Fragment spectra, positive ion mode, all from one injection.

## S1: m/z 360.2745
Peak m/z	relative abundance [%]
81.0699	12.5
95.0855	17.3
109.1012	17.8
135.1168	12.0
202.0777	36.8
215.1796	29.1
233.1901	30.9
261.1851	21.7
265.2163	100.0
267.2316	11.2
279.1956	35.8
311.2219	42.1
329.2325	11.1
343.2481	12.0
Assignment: Ion C19H38NO5+, likely [M+NH4]+ of C19H34O5; structure open. Eluted at 602 s.
Peak formulas, by exact mass: 81.0699 C6H9+; 95.0855 C7H11+; 109.1012 C8H13+; 135.1168 C10H15+; 215.1796 C16H23+; 233.1901 C16H25O+; 261.1851 C17H25O2+ loss of C2H13NO3; 265.2163 C17H29O2+ loss of C2H9NO3; 267.2316 C17H31O2+ loss of C2H7NO3; 279.1956 C17H27O3+ loss of C2H11NO2; 311.2219 C18H31O4+ loss of CH7NO; 329.2325 C18H33O5+ loss of CH5N; 343.2481 C19H35O5+ loss of NH3

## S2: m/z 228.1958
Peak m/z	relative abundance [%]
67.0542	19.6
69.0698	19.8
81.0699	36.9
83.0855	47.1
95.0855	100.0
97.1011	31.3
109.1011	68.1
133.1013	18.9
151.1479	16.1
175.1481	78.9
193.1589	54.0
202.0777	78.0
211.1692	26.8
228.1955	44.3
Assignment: Ion formula C13H26NO2+; adduct and structure open. Eluted at 603 s.
Peak formulas, by exact mass: 67.0542 C5H7+; 69.0698 C5H9+; 81.0699 C6H9+; 83.0855 C6H11+; 95.0855 C7H11+; 97.1011 C7H13+; 109.1011 C8H13+; 133.1013 C10H13+ loss of C3H13NO2; 151.1479 C11H19+ loss of C2H7NO2; 175.1481 C13H19+ loss of 2 H2O + NH3; 193.1589 C13H21O+ loss of H2O + NH3; 211.1692 C13H23O2+ loss of NH3; 228.1955 C13H26NO2+ precursor

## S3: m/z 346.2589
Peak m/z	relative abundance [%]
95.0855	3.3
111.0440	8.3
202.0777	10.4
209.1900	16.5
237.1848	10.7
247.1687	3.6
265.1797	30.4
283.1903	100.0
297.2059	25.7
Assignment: Ion C18H36NO5+, likely [M+NH4]+ of C18H32O5; structure open. Eluted at 606 s.
Peak formulas, by exact mass: 111.0440 C6H7O2+; 209.1900 C14H25O+; 237.1848 C15H25O2+; 265.1797 C16H25O3+ loss of C2H11NO2; 283.1903 C16H27O4+ loss of C2H9NO; 297.2059 C17H29O4+ loss of CH7NO

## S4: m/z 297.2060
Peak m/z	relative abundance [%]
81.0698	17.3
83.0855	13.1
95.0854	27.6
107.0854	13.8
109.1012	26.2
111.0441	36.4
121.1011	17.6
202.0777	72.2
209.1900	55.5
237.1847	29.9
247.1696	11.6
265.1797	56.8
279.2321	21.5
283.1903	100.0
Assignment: Ion formula C17H29O4+; adduct and structure open. May be an in-source fragment of S3. Eluted at 607 s.
Peak formulas, by exact mass: 81.0698 C6H9+; 83.0855 C6H11+; 95.0854 C7H11+; 107.0854 C8H11+; 109.1012 C8H13+; 111.0441 C6H7O2+; 121.1011 C9H13+; 209.1900 C14H25O+ loss of C3H4O3; 237.1847 C15H25O2+ loss of C2H4O2; 247.1696 C16H23O2+ loss of CH6O2; 265.1797 C16H25O3+ loss of CH4O; 283.1903 C16H27O4+ loss of CH2

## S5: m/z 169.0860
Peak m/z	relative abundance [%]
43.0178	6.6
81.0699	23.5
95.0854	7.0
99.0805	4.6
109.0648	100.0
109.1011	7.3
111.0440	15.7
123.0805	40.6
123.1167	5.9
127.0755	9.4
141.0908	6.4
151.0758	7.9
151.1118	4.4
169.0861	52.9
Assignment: Ion C9H13O3+, likely [M+H]+ of C9H12O3; structure open. Eluted at 609 s.
Peak formulas, by exact mass: 43.0178 C2H3O+; 81.0699 C6H9+ loss of C3H4O3; 95.0854 C7H11+ loss of C2H2O3; 99.0805 C6H11O+ loss of C3H2O2; 109.0648 C7H9O+ loss of C2H4O2; 111.0440 C6H7O2+ loss of C3H6O; 127.0755 C7H11O2+ loss of C2H2O; 141.0908 C8H13O2+ loss of CO; 151.0758 C9H11O2+ loss of H2O; 169.0861 C9H13O3+ precursor
Ranked candidates for C9H12O3 [M+H]+: 3-methyl-2-(3-oxobutyl)-2H-furan-5-one, CC(=O)CCC1OC(=O)C=C1C (27%); 3,5-dimethyl-5-(2-oxopropyl)furan-2-one, CC(=O)CC1(C)C=C(C)C(=O)O1 (14%); CC(=O)CCC1=C(C)COC1=O (in silico) (5%); something else (54%)

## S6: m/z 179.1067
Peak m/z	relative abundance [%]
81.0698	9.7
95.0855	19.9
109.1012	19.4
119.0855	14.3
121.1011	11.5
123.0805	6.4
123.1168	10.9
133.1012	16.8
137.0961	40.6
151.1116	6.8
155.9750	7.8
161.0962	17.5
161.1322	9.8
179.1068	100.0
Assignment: Ion C11H15O2+, likely [M+H]+ of C11H14O2; structure open. Likely class: Organooxygen compounds. Eluted at 610 s.
Peak formulas, by exact mass: 81.0698 C6H9+ loss of C5H6O2; 95.0855 C7H11+ loss of C4H4O2; 109.1012 C8H13+ loss of C3H2O2; 119.0855 C9H11+ loss of C2H4O2; 121.1011 C9H13+ loss of C2H2O2; 123.1168 C9H15+ loss of C2O2; 133.1012 C10H13+ loss of CH2O2; 137.0961 C9H13O+ loss of C2H2O; 151.1116 C10H15O+ loss of CO; 161.0962 C11H13O+ loss of H2O; 179.1068 C11H15O2+ precursor
Ranked candidates for C11H14O2 [M+H]+: 3-acetyl-2,4,4-trimethylcyclohexa-2,5-dien-1-one, CC(=O)C1=C(C)C(=O)C=CC1(C)C (16%); 2,6-dimethyl-6-(2-oxopropyl)cyclohexa-2,4-dien-1-one, CC(=O)CC1(C)C=CC=C(C)C1=O (10%); 5-acetyl-4,6,6-trimethylcyclohexa-2,4-dien-1-one, CC(=O)C1=C(C)C=CC(=O)C1(C)C (7%); something else (67%)

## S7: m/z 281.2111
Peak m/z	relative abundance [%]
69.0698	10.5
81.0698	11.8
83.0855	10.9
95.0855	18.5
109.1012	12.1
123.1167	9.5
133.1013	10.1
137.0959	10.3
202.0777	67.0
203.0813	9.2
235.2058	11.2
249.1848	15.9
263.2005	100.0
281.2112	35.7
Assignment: Ion formula C17H29O3+; adduct and structure open. Eluted at 612 s.
Peak formulas, by exact mass: 69.0698 C5H9+; 81.0698 C6H9+; 83.0855 C6H11+; 95.0855 C7H11+; 109.1012 C8H13+; 123.1167 C9H15+; 133.1013 C10H13+; 137.0959 C9H13O+; 235.2058 C16H27O+ loss of CH2O2; 249.1848 C16H25O2+ loss of CH4O; 263.2005 C17H27O2+ loss of H2O; 281.2112 C17H29O3+ precursor

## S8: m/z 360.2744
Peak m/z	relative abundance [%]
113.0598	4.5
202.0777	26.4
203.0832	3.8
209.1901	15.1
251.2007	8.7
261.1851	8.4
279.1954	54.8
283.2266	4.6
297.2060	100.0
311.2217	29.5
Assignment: Ion C19H38NO5+, likely [M+NH4]+ of C19H34O5; structure open. Eluted at 615 s.
Peak formulas, by exact mass: 113.0598 C6H9O2+; 209.1901 C14H25O+; 251.2007 C16H27O2+; 261.1851 C17H25O2+ loss of C2H13NO3; 279.1954 C17H27O3+ loss of C2H11NO2; 283.2266 C17H31O3+ loss of C2H7NO2; 297.2060 C17H29O4+ loss of C2H9NO; 311.2217 C18H31O4+ loss of CH7NO

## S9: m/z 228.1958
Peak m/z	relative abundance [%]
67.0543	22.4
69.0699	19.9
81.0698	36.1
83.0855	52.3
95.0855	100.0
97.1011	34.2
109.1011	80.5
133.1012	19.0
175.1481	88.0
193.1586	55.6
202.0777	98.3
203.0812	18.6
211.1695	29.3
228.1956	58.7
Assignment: Ion formula C13H26NO2+; adduct and structure open. Eluted at 615 s.
Peak formulas, by exact mass: 67.0543 C5H7+; 69.0699 C5H9+; 81.0698 C6H9+; 83.0855 C6H11+; 95.0855 C7H11+; 97.1011 C7H13+; 109.1011 C8H13+; 133.1012 C10H13+ loss of C3H13NO2; 175.1481 C13H19+ loss of 2 H2O + NH3; 193.1586 C13H21O+ loss of H2O + NH3; 211.1695 C13H23O2+ loss of NH3; 228.1956 C13H26NO2+ precursor

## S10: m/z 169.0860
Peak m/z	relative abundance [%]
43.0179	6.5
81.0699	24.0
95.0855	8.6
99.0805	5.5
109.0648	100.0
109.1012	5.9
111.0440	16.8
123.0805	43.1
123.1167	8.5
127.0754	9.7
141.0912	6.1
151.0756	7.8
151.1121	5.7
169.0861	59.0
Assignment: Ion C9H13O3+, likely [M+H]+ of C9H12O3; structure open. Eluted at 616 s.
Peak formulas, by exact mass: 43.0179 C2H3O+; 81.0699 C6H9+ loss of C3H4O3; 95.0855 C7H11+ loss of C2H2O3; 99.0805 C6H11O+ loss of C3H2O2; 109.0648 C7H9O+ loss of C2H4O2; 111.0440 C6H7O2+ loss of C3H6O; 127.0754 C7H11O2+ loss of C2H2O; 141.0912 C8H13O2+ loss of CO; 151.0756 C9H11O2+ loss of H2O; 169.0861 C9H13O3+ precursor
Ranked candidates for C9H12O3 [M+H]+: 3-methyl-2-(3-oxobutyl)-2H-furan-5-one, CC(=O)CCC1OC(=O)C=C1C (27%); 3,5-dimethyl-5-(2-oxopropyl)furan-2-one, CC(=O)CC1(C)C=C(C)C(=O)O1 (14%); CC(=O)CCC1=C(C)COC1=O (in silico) (5%); something else (54%)

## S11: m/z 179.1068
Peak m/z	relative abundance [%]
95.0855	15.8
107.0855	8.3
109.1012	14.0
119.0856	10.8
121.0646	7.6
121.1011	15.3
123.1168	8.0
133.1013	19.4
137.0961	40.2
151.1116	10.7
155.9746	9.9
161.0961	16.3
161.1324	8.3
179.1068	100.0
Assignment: Ion C11H15O2+, likely [M+H]+ of C11H14O2; structure open. Likely class: Organooxygen compounds. Eluted at 616 s.
Peak formulas, by exact mass: 95.0855 C7H11+ loss of C4H4O2; 107.0855 C8H11+ loss of C3H4O2; 109.1012 C8H13+ loss of C3H2O2; 119.0856 C9H11+ loss of C2H4O2; 121.0646 C8H9O+ loss of C3H6O; 121.1011 C9H13+ loss of C2H2O2; 123.1168 C9H15+ loss of C2O2; 133.1013 C10H13+ loss of CH2O2; 137.0961 C9H13O+ loss of C2H2O; 151.1116 C10H15O+ loss of CO; 161.0961 C11H13O+ loss of H2O; 179.1068 C11H15O2+ precursor
Ranked candidates for C11H14O2 [M+H]+: 3-acetyl-2,4,4-trimethylcyclohexa-2,5-dien-1-one, CC(=O)C1=C(C)C(=O)C=CC1(C)C (16%); 2,6-dimethyl-6-(2-oxopropyl)cyclohexa-2,4-dien-1-one, CC(=O)CC1(C)C=CC=C(C)C1=O (10%); 5-acetyl-4,6,6-trimethylcyclohexa-2,4-dien-1-one, CC(=O)C1=C(C)C=CC(=O)C1(C)C (7%); something else (67%)

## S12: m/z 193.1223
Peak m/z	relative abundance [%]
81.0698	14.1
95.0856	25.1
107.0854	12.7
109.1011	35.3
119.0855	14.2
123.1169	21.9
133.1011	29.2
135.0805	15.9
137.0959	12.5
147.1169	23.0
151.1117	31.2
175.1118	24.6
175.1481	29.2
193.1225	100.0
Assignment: Ion formula C12H17O2+; adduct and structure open. Eluted at 617 s.
Peak formulas, by exact mass: 81.0698 C6H9+; 95.0856 C7H11+ loss of C5H6O2; 107.0854 C8H11+ loss of C4H6O2; 109.1011 C8H13+ loss of C4H4O2; 119.0855 C9H11+ loss of C3H6O2; 123.1169 C9H15+ loss of C3H2O2; 133.1011 C10H13+ loss of C2H4O2; 135.0805 C9H11O+ loss of C3H6O; 137.0959 C9H13O+ loss of C3H4O; 147.1169 C11H15+ loss of CH2O2; 151.1117 C10H15O+ loss of C2H2O; 175.1118 C12H15O+ loss of H2O; 193.1225 C12H17O2+ precursor

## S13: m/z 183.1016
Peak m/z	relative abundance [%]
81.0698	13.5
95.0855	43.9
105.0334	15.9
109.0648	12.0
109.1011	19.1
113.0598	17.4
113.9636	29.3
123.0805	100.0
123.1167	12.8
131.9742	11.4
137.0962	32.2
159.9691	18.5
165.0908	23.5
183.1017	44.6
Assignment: Ion C10H15O3+, likely [M+H]+ of C10H14O3; structure open. Eluted at 618 s.
Peak formulas, by exact mass: 81.0698 C6H9+; 95.0855 C7H11+ loss of C3H4O3; 105.0334 C7H5O+ loss of C3H10O2; 109.0648 C7H9O+ loss of C3H6O2; 109.1011 C8H13+ loss of C2H2O3; 113.0598 C6H9O2+ loss of C4H6O; 137.0962 C9H13O+ loss of CH2O2; 165.0908 C10H13O2+ loss of H2O; 183.1017 C10H15O3+ precursor

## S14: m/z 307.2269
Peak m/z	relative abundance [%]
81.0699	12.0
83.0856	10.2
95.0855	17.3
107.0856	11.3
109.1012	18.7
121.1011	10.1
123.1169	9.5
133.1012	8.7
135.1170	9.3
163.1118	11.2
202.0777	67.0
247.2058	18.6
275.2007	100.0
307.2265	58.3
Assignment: Ion formula C19H31O3+; adduct and structure open. Eluted at 619 s.
Peak formulas, by exact mass: 81.0699 C6H9+; 83.0856 C6H11+; 95.0855 C7H11+; 107.0856 C8H11+; 109.1012 C8H13+; 121.1011 C9H13+; 123.1169 C9H15+; 133.1012 C10H13+; 135.1170 C10H15+; 163.1118 C11H15O+; 247.2058 C17H27O+ loss of C2H4O2; 275.2007 C18H27O2+ loss of CH4O; 307.2265 C19H31O3+ precursor

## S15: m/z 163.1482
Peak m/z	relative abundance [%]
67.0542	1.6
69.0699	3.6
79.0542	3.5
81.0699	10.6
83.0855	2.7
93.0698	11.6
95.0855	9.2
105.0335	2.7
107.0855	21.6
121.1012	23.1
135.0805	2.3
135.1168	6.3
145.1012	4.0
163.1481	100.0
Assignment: Ion formula C12H19+; adduct and structure open. Eluted at 620 s.
Peak formulas, by exact mass: 67.0542 C5H7+ loss of C7H12; 69.0699 C5H9+ loss of C7H10; 79.0542 C6H7+ loss of C6H12; 81.0699 C6H9+ loss of C6H10; 83.0855 C6H11+ loss of C6H8; 93.0698 C7H9+ loss of C5H10; 95.0855 C7H11+ loss of C5H8; 107.0855 C8H11+ loss of C4H8; 121.1012 C9H13+ loss of C3H6; 135.1168 C10H15+ loss of C2H4; 163.1481 C12H19+ precursor

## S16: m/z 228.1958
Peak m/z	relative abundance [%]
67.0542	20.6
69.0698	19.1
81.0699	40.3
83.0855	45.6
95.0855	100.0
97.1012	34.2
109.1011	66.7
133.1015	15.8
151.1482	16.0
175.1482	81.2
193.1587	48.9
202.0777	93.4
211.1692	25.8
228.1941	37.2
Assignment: Ion formula C13H26NO2+; adduct and structure open. Eluted at 621 s.
Peak formulas, by exact mass: 67.0542 C5H7+; 69.0698 C5H9+; 81.0699 C6H9+; 83.0855 C6H11+; 95.0855 C7H11+; 97.1012 C7H13+; 109.1011 C8H13+; 133.1015 C10H13+ loss of C3H13NO2; 151.1482 C11H19+ loss of C2H7NO2; 175.1482 C13H19+ loss of 2 H2O + NH3; 193.1587 C13H21O+ loss of H2O + NH3; 211.1692 C13H23O2+ loss of NH3; 228.1941 C13H26NO2+ precursor

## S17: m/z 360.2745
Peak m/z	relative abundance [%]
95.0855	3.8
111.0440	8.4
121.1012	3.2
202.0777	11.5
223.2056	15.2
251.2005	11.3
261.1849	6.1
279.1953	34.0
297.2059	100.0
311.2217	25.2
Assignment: Ion C19H38NO5+, likely [M+NH4]+ of C19H34O5; structure open. Eluted at 624 s.
Peak formulas, by exact mass: 111.0440 C6H7O2+; 223.2056 C15H27O+; 251.2005 C16H27O2+; 261.1849 C17H25O2+ loss of C2H13NO3; 279.1953 C17H27O3+ loss of C2H11NO2; 297.2059 C17H29O4+ loss of C2H9NO; 311.2217 C18H31O4+ loss of CH7NO

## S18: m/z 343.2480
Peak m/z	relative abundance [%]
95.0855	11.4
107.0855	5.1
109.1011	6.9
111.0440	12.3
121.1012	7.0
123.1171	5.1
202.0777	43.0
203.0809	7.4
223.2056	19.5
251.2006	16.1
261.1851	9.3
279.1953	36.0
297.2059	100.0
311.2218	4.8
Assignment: Ion C19H35O5+, likely [M+H]+ of C19H34O5; structure open. Eluted at 624 s.
Peak formulas, by exact mass: 95.0855 C7H11+; 107.0855 C8H11+; 109.1011 C8H13+; 111.0440 C6H7O2+; 121.1012 C9H13+; 123.1171 C9H15+; 223.2056 C15H27O+; 251.2006 C16H27O2+ loss of C3H8O3; 261.1851 C17H25O2+ loss of C2H10O3; 279.1953 C17H27O3+ loss of C2H8O2; 297.2059 C17H29O4+ loss of C2H6O; 311.2218 C18H31O4+ loss of CH4O

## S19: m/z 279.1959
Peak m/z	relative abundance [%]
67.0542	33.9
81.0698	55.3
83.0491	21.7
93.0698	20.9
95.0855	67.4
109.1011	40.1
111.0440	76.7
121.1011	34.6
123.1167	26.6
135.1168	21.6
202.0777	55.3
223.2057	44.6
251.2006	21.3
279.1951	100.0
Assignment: Ion formula C17H27O3+; adduct and structure open. Co-elutes with S17, which gives this ion as a fragment: possibly formed in the source. Eluted at 624 s.
Peak formulas, by exact mass: 67.0542 C5H7+; 81.0698 C6H9+; 83.0491 C5H7O+; 93.0698 C7H9+; 95.0855 C7H11+; 109.1011 C8H13+; 111.0440 C6H7O2+; 121.1011 C9H13+; 123.1167 C9H15+; 135.1168 C10H15+; 223.2057 C15H27O+ loss of C2O2; 251.2006 C16H27O2+ loss of CO; 279.1951 C17H27O3+ precursor

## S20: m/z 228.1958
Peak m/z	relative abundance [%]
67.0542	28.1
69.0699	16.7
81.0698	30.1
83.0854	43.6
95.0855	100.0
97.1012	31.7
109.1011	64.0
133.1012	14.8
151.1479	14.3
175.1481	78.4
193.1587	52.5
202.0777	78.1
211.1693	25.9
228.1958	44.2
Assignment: Ion formula C13H26NO2+; adduct and structure open. Eluted at 627 s.
Peak formulas, by exact mass: 67.0542 C5H7+; 69.0699 C5H9+; 81.0698 C6H9+; 83.0854 C6H11+; 95.0855 C7H11+; 97.1012 C7H13+; 109.1011 C8H13+; 133.1012 C10H13+ loss of C3H13NO2; 151.1479 C11H19+ loss of C2H7NO2; 175.1481 C13H19+ loss of 2 H2O + NH3; 193.1587 C13H21O+ loss of H2O + NH3; 211.1693 C13H23O2+ loss of NH3; 228.1958 C13H26NO2+ precursor

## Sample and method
Listed for the study as a whole: Synechococcus, environmental samples
Mass spectrometer: Orbitrap Exploris 480
Study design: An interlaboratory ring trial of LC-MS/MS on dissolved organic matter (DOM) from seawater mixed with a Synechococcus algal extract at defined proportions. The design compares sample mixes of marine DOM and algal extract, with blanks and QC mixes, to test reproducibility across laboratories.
Material: marine DOM extract only
Method: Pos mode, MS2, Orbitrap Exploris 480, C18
Dataset: DOM Interlab Ring Trial LCMS - Lab 26
Repository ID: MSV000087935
